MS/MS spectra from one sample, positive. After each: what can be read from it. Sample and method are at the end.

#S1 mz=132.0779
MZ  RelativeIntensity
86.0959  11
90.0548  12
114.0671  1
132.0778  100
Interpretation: Creatine, CN(CC(=O)O)C(=N)N; C4H9N3O2, [M+H]+. No standard was run. Class: Carboxylic acids and derivatives. tR 0.3 min.
Fragment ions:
  90.0548 C3H8NO2+ (CH2N2 lost)
  114.0671 C4H8N3O+ (H2O lost)
  132.0778 C4H10N3O2+ (precursor)
Chance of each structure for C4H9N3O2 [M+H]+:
  Creatine, CN(CC(=O)O)C(=N)N, p=0.92
  something else, p=0.08

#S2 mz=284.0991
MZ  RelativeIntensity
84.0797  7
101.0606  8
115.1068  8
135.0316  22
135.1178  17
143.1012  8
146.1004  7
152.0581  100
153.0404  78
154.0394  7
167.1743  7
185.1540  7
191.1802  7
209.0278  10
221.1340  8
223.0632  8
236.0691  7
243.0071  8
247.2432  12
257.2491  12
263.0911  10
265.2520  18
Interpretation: C10H14N5O5+; most likely C10H13N5O5 as [M+H]+. No structure assigned. Class: Purine nucleosides. tR 0.9 min.
Fragment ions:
  84.0797 C5H10N+
  101.0606 C5H9O2+ (C5H5N5O3 lost)
  135.0316 C5H3N4O+ (C5H11NO4 lost)
  152.0581 C5H6N5O+ (C5H8O4 lost)
  153.0404 C5H5N4O2+ (C5H9NO3 lost)
Chance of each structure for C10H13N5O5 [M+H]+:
  Guanosine, Nc1nc2c(ncn2C2OC(CO)C(O)C2O)c(=O)[nH]1, p=0.26
  7-beta-Ribofuranosylguanine, Nc1nc2ncn(C3OC(CO)C(O)C3O)c2c(=O)[nH]1, p=0.03
  Crotonoside, Nc1nc(O)nc2c1ncn2C1OC(CO)C(O)C1O, p=0.03
  something else, p=0.68

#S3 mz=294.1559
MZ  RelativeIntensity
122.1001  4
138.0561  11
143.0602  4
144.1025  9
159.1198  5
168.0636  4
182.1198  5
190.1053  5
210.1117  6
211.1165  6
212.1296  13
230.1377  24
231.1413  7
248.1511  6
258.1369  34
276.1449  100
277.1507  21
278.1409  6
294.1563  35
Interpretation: C12H24NO7+; most likely C12H23NO7 as [M+H]+. No structure assigned. tR 1.0 min.
Fragment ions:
  138.0561 C7H8NO2+ (C5H16O5 lost)
  144.1025 C7H14NO2+ (C5H10O5 lost)
  182.1198 C10H16NO2+ (C2H8O5 lost)
  210.1117 C11H16NO3+ (CH8O4 lost)
  211.1165 C8H19O6+ (C4H5NO lost)
  212.1296 C11H18NO3+ (CH6O4 lost)
  230.1377 C11H20NO4+ (CH2O2 + H2O lost)
  248.1511 C11H22NO5+ (CH2O2 lost)
  258.1369 C12H20NO5+ (2 H2O lost)
  276.1449 C12H22NO6+ (H2O lost)
  294.1563 C12H24NO7+ (precursor)
Chance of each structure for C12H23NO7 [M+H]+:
  CC(C)CC(NC(C=O)C(O)C(O)C(O)CO)C(=O)O, p=0.19
  CCC(C)C(NC(C=O)C(O)C(O)C(O)CO)C(=O)O (in silico), p=0.13
  CC(C)CC(NCC(=O)C(O)C(O)C(O)CO)C(=O)O, p=0.05
  CC(C)CC(N)C(=O)OC(C=O)C(O)C(O)C(O)CO, p=0.04
  CCC(C)C(N)C(=O)OC(C=O)C(O)C(O)C(O)CO, p=0.03
  something else, p=0.56

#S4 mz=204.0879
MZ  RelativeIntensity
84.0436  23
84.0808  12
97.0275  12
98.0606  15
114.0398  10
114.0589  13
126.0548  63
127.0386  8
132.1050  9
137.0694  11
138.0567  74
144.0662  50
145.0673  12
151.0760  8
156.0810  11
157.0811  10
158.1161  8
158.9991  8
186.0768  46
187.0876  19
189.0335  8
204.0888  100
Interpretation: Ion formula C8H14NO5+; adduct and structure open. tR 1.6 min.
Fragment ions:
  84.0436 C4H6NO+ (C4H8O4 lost)
  84.0808 C5H10N+ (C3H4O5 lost)
  97.0275 C5H5O2+ (C3H9NO3 lost)
  98.0606 C5H8NO+ (C3H6O4 lost)
  126.0548 C6H8NO2+ (C2H6O3 lost)
  127.0386 C6H7O3+ (C2H7NO2 lost)
  138.0567 C7H8NO2+ (CH6O3 lost)
  144.0662 C6H10NO3+ (C2H4O2 lost)
  186.0768 C8H12NO4+ (H2O lost)
  204.0888 C8H14NO5+ (precursor)

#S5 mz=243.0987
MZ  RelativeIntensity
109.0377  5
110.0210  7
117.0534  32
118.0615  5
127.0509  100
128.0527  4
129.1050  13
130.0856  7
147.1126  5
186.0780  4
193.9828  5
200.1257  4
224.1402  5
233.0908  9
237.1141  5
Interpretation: C10H15N2O5+; most likely C10H14N2O5 as [M+H]+. No structure assigned. tR 1.6 min.
Fragment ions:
  127.0509 C5H7N2O2+ (C5H8O3 lost)
  130.0856 C6H12NO2+ (C4H3NO3 lost)
  186.0780 C8H12NO4+ (C2H3NO lost)
Chance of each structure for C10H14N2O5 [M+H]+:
  Thymidine, Cc1cn(C2CC(O)C(CO)O2)c(=O)[nH]c1=O, p=0.10
  Cc1cn(C2COC(CO)CO2)c(=O)[nH]c1=O, p=0.06
  Cc1cn(C2CC(O)C(O)CO2)c(=O)[nH]c1=O, p=0.04
  something else, p=0.80

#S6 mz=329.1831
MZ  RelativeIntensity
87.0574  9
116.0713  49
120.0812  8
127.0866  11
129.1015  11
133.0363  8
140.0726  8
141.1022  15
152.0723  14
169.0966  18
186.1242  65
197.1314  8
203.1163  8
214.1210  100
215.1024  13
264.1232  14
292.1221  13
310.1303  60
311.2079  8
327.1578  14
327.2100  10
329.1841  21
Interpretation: C14H25N4O5+; most likely C14H24N4O5 as [M+H]+. No structure assigned. tR 1.9 min.
Fragment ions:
  116.0713 C5H10NO2+
  120.0812 C8H10N+
  127.0866 C6H11N2O+
  129.1015 C6H13N2O+
  140.0726 C7H10NO2+ (C7H15N3O3 lost)
  141.1022 C7H13N2O+ (C7H12N2O4 lost)
  152.0723 C8H10NO2+ (C6H15N3O3 lost)
  169.0966 C8H13N2O2+ (C6H12N2O3 lost)
  186.1242 C8H16N3O2+ (C6H9NO3 lost)
  215.1024 C9H15N2O4+ (C5H10N2O lost)
  329.1841 C14H25N4O5+ (precursor)
Chance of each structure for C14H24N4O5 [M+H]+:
  Asn-Val-Pro, CC(C)C(NC(=O)C(N)CC(N)=O)C(=O)N1CCCC1C(=O)O, p=0.43
  something else, p=0.57

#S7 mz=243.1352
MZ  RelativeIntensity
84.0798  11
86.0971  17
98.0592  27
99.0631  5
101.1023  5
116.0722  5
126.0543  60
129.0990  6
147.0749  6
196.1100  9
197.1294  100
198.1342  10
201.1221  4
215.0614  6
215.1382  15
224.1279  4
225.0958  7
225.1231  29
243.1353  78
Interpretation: Ion formula C11H19N2O4+; adduct and structure open. Class: Carboxylic acids and derivatives. tR 2.2 min.
Fragment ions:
  84.0798 C5H10N+ (C6H9NO4 lost)
  86.0971 C5H12N+ (C6H7NO4 lost)
  98.0592 C5H8NO+ (C6H11NO3 lost)
  116.0722 C5H10NO2+ (C6H9NO2 lost)
  126.0543 C6H8NO2+ (C5H11NO2 lost)
  197.1294 C10H17N2O2+ (CH2O2 lost)
  215.1382 C10H19N2O3+ (CO lost)
  225.1231 C11H17N2O3+ (H2O lost)
  243.1353 C11H19N2O4+ (precursor)

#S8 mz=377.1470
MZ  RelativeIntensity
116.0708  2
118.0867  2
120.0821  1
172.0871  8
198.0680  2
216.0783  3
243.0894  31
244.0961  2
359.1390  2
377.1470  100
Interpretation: Tentative: Riboflavin (C17H20N4O6, [M+H]+), Cc1cc2nc3c(O)nc(=O)nc-3n(CC(O)C(O)C(O)CO)c2cc1C, or a close isomer. (Organoheterocyclic compounds / Pteridines and derivatives). tR 2.5 min.
Fragment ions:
  172.0871 C10H10N3+
  198.0680 C11H8N3O+ (C6H13NO5 lost)
  359.1390 C17H19N4O5+ (H2O lost)
  377.1470 C17H21N4O6+ (precursor)

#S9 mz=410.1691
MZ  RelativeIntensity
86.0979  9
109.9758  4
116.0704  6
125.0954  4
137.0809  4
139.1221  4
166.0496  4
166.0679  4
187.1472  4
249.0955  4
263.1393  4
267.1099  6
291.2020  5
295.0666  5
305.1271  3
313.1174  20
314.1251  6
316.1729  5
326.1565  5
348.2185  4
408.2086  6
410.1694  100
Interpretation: C20H25N3NaO5+; most likely C20H25N3O5 as [M+Na]+. No structure assigned. This ion alone may not settle the call. tR 3.3 min.
Fragment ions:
  86.0979 C5H12N+
  116.0704 C5H10NO2+
  137.0809 C5H13O4+
  267.1099 C14H16N2NaO2+ (C6H9NO3 lost)
  410.1694 C20H25N3NaO5+ (precursor)

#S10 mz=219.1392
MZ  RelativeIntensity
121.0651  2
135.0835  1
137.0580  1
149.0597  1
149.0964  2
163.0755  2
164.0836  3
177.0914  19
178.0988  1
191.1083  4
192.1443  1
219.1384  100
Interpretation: Ion formula C14H19O2+; adduct and structure open. tR 3.3 min.
Fragment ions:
  121.0651 C8H9O+ (C6H10O lost)
  149.0597 C9H9O2+ (C5H10 lost)
  149.0964 C10H13O+ (C4H6O lost)
  163.0755 C10H11O2+ (C4H8 lost)
  177.0914 C11H13O2+ (C3H6 lost)
  191.1083 C12H15O2+ (C2H4 lost)
  219.1384 C14H19O2+ (precursor)
Chance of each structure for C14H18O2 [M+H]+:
  2,2,7,7-tetramethyl-3,6-dihydrofuro[3,2-g][1]benzofuran, CC1(C)Cc2ccc3c(c2O1)OC(C)(C)C3, p=0.12
  3,8-dimethyl-2,3,4,7,8,9-hexahydropyrano[2,3-g]chromene, CC1COc2cc3c(cc2C1)OCC(C)C3, p=0.05
  2,2-dimethyl-7-(2-methylprop-2-enoxy)-3H-1-benzofuran, C=C(C)COc1cccc2c1OC(C)(C)C2, p=0.04
  something else, p=0.79

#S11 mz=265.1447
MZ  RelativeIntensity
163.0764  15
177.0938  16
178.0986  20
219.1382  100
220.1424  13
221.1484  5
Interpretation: Ion formula C15H21O4+; adduct and structure open. tR 3.3 min.
Fragment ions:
  163.0764 C10H11O2+ (C5H10O2 lost)
  219.1382 C14H19O2+ (CH2O2 lost)

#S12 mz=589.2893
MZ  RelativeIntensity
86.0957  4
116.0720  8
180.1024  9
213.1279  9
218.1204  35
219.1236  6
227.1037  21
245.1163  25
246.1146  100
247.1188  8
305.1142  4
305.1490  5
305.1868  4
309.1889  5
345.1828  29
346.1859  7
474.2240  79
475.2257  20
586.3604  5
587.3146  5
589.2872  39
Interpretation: C29H41N4O9+; most likely C29H40N4O9 as [M+H]+. No structure assigned. tR 3.4 min.
Fragment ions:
  86.0957 C5H12N+
  116.0720 C5H10NO2+
  180.1024 C10H14NO2+
  213.1279 C15H17O+
  218.1204 C13H16NO2+
  227.1037 C10H15N2O4+
  246.1146 C14H16NO3+
  305.1142 C15H17N2O5+
  305.1868 C17H25N2O3+
  309.1889 C21H25O2+
  345.1828 C19H25N2O4+
  474.2240 C24H32N3O7+ (C5H9NO2 lost)
  589.2872 C29H41N4O9+ (precursor)

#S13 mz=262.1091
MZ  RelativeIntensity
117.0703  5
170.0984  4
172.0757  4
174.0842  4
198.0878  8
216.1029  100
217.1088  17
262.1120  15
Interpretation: C14H16NO4+; most likely C14H15NO4 as [M+H]+. No structure assigned. tR 3.6 min.
Fragment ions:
  117.0703 C9H9+ (C5H7NO4 lost)
  170.0984 C12H12N+ (C2H4O4 lost)
  172.0757 C11H10NO+ (C3H6O3 lost)
  216.1029 C13H14NO2+ (CH2O2 lost)

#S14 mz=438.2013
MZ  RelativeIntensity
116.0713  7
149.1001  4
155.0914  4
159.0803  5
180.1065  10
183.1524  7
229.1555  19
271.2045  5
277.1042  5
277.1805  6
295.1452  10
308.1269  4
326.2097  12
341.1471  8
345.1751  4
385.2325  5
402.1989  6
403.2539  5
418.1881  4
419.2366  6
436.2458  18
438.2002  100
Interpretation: C22H29N3NaO5+; most likely C22H29N3O5 as [M+Na]+. No structure assigned. This ion alone may not settle the call. tR 3.8 min.
Fragment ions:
  116.0713 C5H10NO2+
  159.0803 C11H11O+
  341.1471 C17H22N2NaO4+ (C5H7NO lost)
  438.2002 C22H29N3NaO5+ (precursor)

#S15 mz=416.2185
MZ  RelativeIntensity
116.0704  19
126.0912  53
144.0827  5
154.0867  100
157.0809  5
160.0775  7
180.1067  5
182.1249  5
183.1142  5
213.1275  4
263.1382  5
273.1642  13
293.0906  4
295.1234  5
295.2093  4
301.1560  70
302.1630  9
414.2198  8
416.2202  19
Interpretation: C22H30N3O5+; most likely C22H29N3O5 as [M+H]+. No structure assigned. tR 3.8 min.
Fragment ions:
  116.0704 C5H10NO2+
  126.0912 C7H12NO+
  144.0827 C10H10N+
  154.0867 C8H12NO2+
  160.0775 C10H10NO+
  183.1142 C9H15N2O2+
  213.1275 C15H17O+
  263.1382 C14H19N2O3+ (C8H11NO2 lost)
  273.1642 C21H21+ (CH9N3O5 lost)
  295.2093 C21H27O+ (CH3N3O4 lost)
  301.1560 C17H21N2O3+ (C5H9NO2 lost)
  416.2202 C22H30N3O5+ (precursor)

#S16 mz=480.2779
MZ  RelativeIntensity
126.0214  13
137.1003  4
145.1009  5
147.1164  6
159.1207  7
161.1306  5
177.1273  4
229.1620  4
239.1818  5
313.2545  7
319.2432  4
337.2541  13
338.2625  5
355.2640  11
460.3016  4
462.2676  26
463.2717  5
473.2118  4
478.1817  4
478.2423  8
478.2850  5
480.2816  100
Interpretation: Ion formula C26H42NO5S+; adduct and structure open. Class: Steroids and steroid derivatives. tR 3.9 min.
Fragment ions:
  126.0214 C2H8NO3S+
  145.1009 C11H13+
  147.1164 C11H15+
  159.1207 C9H19S+
  177.1273 C12H17O+
  229.1620 C13H25OS+
  319.2432 C24H31+ (C2H11NO5S lost)
  355.2640 C24H35O2+ (C2H7NO3S lost)
  462.2676 C26H40NO4S+ (H2O lost)
  480.2816 C26H42NO5S+ (precursor)

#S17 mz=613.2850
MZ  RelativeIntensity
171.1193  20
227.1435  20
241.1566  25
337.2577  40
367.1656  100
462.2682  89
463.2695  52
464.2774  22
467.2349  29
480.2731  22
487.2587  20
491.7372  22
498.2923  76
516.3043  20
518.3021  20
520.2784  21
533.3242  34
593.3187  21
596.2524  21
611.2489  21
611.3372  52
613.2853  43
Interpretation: Ion formula C26H49N2O10S2+; adduct and structure open. This ion alone may not settle the call. tR 4.0 min.
Fragment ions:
  171.1193 C10H19S+
  227.1435 C16H19O+
  241.1566 C12H21N2O3+
  367.1656 C16H31O5S2+
  467.2349 C21H39O9S+ (C5H10N2OS lost)
  498.2923 C23H48NO6S2+ (C3HNO4 lost)
  516.3043 C26H46NO7S+ (H3NO3S lost)
  520.2784 C25H46NO6S2+ (CH3NO4 lost)
  533.3242 C26H49N2O7S+ (SO3 lost)
  596.2524 C26H46NO10S2+ (NH3 lost)
  613.2853 C26H49N2O10S2+ (precursor)

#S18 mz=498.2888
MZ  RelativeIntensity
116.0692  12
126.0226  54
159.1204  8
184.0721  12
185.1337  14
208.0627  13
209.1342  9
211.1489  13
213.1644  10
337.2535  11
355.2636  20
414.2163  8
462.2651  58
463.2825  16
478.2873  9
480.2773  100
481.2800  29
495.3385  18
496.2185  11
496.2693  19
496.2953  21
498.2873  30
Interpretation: Ion formula C26H44NO6S+; adduct and structure open. Class: Steroids and steroid derivatives. May be an in-source fragment. tR 4.0 min.
Fragment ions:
  126.0226 C2H8NO3S+
  159.1204 C9H19S+
  185.1337 C14H17+
  209.1342 C16H17+
  211.1489 C16H19+
  213.1644 C16H21+
  337.2535 C24H33O+ (C2H11NO5S lost)
  355.2636 C24H35O2+ (C2H9NO4S lost)
  462.2651 C26H40NO4S+ (2 H2O lost)
  480.2773 C26H42NO5S+ (H2O lost)
  498.2873 C26H44NO6S+ (precursor)

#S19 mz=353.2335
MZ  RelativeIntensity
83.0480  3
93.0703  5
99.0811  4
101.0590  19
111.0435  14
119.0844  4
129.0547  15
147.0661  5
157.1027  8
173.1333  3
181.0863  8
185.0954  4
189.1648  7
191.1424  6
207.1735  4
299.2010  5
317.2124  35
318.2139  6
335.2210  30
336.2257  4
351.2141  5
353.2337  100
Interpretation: Ion formula C20H33O5+; adduct and structure open. tR 4.2 min.
Fragment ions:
  83.0480 C5H7O+
  93.0703 C7H9+
  99.0811 C6H11O+
  101.0590 C5H9O2+
  111.0435 C6H7O2+
  129.0547 C6H9O3+
  147.0661 C6H11O4+
  157.1027 C12H13+ (C8H20O5 lost)
  173.1333 C13H17+ (C7H16O5 lost)
  181.0863 C10H13O3+ (C10H20O2 lost)
  185.0954 C13H13O+ (C7H20O4 lost)
  189.1648 C14H21+ (C6H12O5 lost)
  191.1424 C13H19O+ (C7H14O4 lost)
  207.1735 C14H23O+ (C6H10O4 lost)
  299.2010 C20H27O2+ (3 H2O lost)
  317.2124 C20H29O3+ (2 H2O lost)
  335.2210 C20H31O4+ (H2O lost)
  353.2337 C20H33O5+ (precursor)

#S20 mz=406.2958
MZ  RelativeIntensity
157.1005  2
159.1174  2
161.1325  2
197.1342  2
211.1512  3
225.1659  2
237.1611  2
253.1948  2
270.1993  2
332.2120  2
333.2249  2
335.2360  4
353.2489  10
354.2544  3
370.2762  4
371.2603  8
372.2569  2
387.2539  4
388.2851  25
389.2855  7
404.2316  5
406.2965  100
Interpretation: Ion formula C24H40NO4+; adduct and structure open. tR 4.3 min.
Fragment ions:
  157.1005 C12H13+
  159.1174 C12H15+
  161.1325 C12H17+
  197.1342 C15H17+
  335.2360 C24H31O+ (H9NO3 lost)
  353.2489 C24H33O2+ (2 H2O + NH3 lost)
  370.2762 C24H36NO2+ (2 H2O lost)
  371.2603 C24H35O3+ (H2O + NH3 lost)
  372.2569 C23H34NO3+ (CH6O lost)
  388.2851 C24H38NO3+ (H2O lost)
  406.2965 C24H40NO4+ (precursor)

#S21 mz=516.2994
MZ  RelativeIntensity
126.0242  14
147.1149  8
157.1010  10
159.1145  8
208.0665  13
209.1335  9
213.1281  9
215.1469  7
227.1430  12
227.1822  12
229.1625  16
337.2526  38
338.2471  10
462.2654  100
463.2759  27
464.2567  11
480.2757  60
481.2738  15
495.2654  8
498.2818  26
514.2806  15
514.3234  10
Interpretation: [M+H]+ of C26H45NO7S. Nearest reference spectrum Taurocholic acid, CC(CCC(O)=NCCS(=O)(=O)O)C1CCC2C3C(O)CC4CC(O)CCC4(C)C3CC(O)C12C; the fit is partial, so an isomer is as likely. Compound class: Steroids and steroid derivatives. tR 4.6 min.
Fragment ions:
  157.1010 C12H13+
  208.0665 C7H14NO4S+
  209.1335 C16H17+
  227.1430 C16H19O+
  229.1625 C13H25OS+
  337.2526 C24H33O+ (C2H13NO6S lost)
  463.2759 C23H43O7S+ (C3H3N lost)
  480.2757 C26H42NO5S+ (2 H2O lost)

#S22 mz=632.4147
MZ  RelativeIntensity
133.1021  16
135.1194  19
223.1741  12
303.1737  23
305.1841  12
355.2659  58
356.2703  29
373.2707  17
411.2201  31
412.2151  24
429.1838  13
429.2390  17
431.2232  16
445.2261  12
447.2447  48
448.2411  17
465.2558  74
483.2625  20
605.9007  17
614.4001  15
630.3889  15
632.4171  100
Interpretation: C36H51FN7O2+ fits the precursor and fragments; [M+H]+ of C36H50FN7O2. Structure not assigned. tR 5.2 min.
Fragment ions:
  135.1194 C7H16FO+
  445.2261 C28H30FN2O2+ (C8H21N5 lost)
  447.2447 C28H32FN2O2+ (C8H19N5 lost)
  448.2411 C27H31FN3O2+ (C9H20N4 lost)
  614.4001 C36H49FN7O+ (H2O lost)
  632.4171 C36H51FN7O2+ (precursor)

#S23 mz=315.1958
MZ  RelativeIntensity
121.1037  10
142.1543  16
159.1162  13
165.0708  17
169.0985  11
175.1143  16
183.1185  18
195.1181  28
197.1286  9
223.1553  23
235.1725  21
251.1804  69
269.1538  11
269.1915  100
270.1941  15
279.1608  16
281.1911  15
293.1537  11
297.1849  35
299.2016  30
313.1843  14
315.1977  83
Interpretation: Ion formula C20H27O3+; adduct and structure open. tR 5.3 min.
Fragment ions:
  159.1162 C12H15+ (C8H12O3 lost)
  165.0708 C13H9+ (C7H18O3 lost)
  183.1185 C14H15+ (C6H12O3 lost)
  195.1181 C15H15+ (C5H12O3 lost)
  251.1804 C19H23+ (CH2O2 + H2O lost)
  269.1538 C18H21O2+ (C2H6O lost)
  269.1915 C19H25O+ (CH2O2 lost)
  297.1849 C20H25O2+ (H2O lost)
  315.1977 C20H27O3+ (precursor)

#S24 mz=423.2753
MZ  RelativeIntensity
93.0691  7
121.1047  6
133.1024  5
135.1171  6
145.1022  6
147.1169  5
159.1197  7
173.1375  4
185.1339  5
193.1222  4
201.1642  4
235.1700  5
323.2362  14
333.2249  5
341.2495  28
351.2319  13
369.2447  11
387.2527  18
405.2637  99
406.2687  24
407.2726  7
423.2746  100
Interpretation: Ion formula C24H39O6+; adduct and structure open. tR 5.6 min.
Fragment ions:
  93.0691 C7H9+
  133.1024 C10H13+
  135.1171 C10H15+
  145.1022 C11H13+
  147.1169 C11H15+
  185.1339 C14H17+
  193.1222 C12H17O2+
  201.1642 C15H21+
  235.1700 C15H23O2+ (C9H16O4 lost)
  323.2362 C23H31O+ (CH8O5 lost)
  333.2249 C24H29O+ (H10O5 lost)
  341.2495 C23H33O2+ (CH6O4 lost)
  351.2319 C24H31O2+ (H8O4 lost)
  369.2447 C24H33O3+ (3 H2O lost)
  387.2527 C24H35O4+ (2 H2O lost)
  405.2637 C24H37O5+ (H2O lost)
  423.2746 C24H39O6+ (precursor)

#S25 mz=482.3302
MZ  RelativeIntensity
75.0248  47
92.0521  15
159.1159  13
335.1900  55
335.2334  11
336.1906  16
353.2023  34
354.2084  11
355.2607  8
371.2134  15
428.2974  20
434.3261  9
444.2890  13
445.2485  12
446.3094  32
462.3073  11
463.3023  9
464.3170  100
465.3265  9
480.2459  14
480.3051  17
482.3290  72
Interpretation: C27H48NO4S+; most likely C27H47NO4S as [M+H]+. No structure assigned. Class: Steroids and steroid derivatives. tR 5.6 min.
Fragment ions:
  92.0521 C3H10NS+
  159.1159 C12H15+
  434.3261 C26H44NO4+ (CH4S lost)
  446.3094 C27H44NO2S+ (2 H2O lost)
  464.3170 C27H46NO3S+ (H2O lost)
  482.3290 C27H48NO4S+ (precursor)
Chance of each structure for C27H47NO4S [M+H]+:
  CSCCNC(=O)CCC(C)C1CCC2C3C(O)C(O)C4CC(O)CCC4(C)C3CCC12C, p=0.26
  CSCCNC(=O)CCC(C)C1CCC2C3C(O)CC4CC(O)CCC4(C)C3CC(O)C12C, p=0.11
  CSCCNC1CCC2(C)C(C1)CC(O)C1C2CC(O)C2(C)C(C(C)CCC(=O)O)CCC12, p=0.07
  something else, p=0.56

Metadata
Sample origin: Mus musculus
Instrument: maXis
Study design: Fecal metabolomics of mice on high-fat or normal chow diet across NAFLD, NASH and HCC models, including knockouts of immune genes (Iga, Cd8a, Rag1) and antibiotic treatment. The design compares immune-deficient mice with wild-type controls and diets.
Strain: C57Bl/6
Antibiotics: none
Material: feces
Method: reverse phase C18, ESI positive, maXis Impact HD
Treatment: high-fat diet
Health: NASH, obese, no IgM
Extract: ethanol-water (9:1)
Time: 11 months
Project: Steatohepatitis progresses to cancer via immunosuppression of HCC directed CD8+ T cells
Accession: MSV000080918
